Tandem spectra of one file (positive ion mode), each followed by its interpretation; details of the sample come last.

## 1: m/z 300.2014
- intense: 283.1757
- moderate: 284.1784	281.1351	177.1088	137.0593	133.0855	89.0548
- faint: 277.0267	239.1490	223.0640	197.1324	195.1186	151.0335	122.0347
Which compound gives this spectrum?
Ion formula C12H30NO7+; adduct and structure open. This ion alone may not settle the call. Observed at 132 s.
Fragment ions: m/z 283.1757 C12H27O7+; m/z 239.1490 C10H23O6+; m/z 137.0593 C8H9O2+; m/z 133.0855 C6H13O3+

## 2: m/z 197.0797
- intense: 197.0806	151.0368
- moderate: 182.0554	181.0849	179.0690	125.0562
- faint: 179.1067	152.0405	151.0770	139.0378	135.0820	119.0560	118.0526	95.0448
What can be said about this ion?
Likely formula C10H12O4 ([M+H]+, ion C10H13O4+). Observed at 137 s.
Possible structures for C10H12O4 [M+H]+ (probability): beta-Hydroxypropiovanillone, COc1cc(C(=O)CCO)ccc1O (34%); Ethyl vanillate, CCOC(=O)c1ccc(O)c(OC)c1 (5%); 2,4'-dihydroxy-3'-methoxypropiophenone, COc1cc(C(=O)C(C)O)ccc1O (3%); none of these (58%)
Fragment ions: m/z 197.0806 C10H13O4+ precursor; m/z 179.0690 C10H11O3+; m/z 151.0368 C8H7O3+; m/z 139.0378 C7H7O3+

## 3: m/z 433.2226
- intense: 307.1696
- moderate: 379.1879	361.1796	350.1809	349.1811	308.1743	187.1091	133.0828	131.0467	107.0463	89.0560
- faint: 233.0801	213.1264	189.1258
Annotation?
Likely formula C24H32O7 ([M+H]+, ion C24H33O7+). Observed at 182 s.
Fragment ions: m/z 379.1879 C24H27O4+; m/z 361.1796 C24H25O3+; m/z 349.1811 C23H25O3+; m/z 307.1696 C21H23O2+; m/z 233.0801 C13H13O4+; m/z 213.1264 C15H17O+; m/z 189.1258 C13H17O+; m/z 187.1091 C13H15O+

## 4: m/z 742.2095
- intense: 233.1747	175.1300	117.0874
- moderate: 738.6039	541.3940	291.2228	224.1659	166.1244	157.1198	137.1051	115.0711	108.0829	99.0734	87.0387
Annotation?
C33H31F3N7O10+ fits the precursor and fragments; [M+H]+ of C33H30F3N7O10. Structure not assigned. Observed at 418 s.
Fragment ions: m/z 166.1244 C7H17FNO2+; m/z 137.1051 C8H13N2+; m/z 108.0829 C4H11FNO+

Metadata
Source: Homo sapiens
Mass spectrometer: maXis
Study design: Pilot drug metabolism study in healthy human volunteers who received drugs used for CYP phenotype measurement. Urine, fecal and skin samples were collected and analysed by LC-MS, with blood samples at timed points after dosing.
This injection: clinical group: healthy; material: skin
Study: DrugMetabolism
Repository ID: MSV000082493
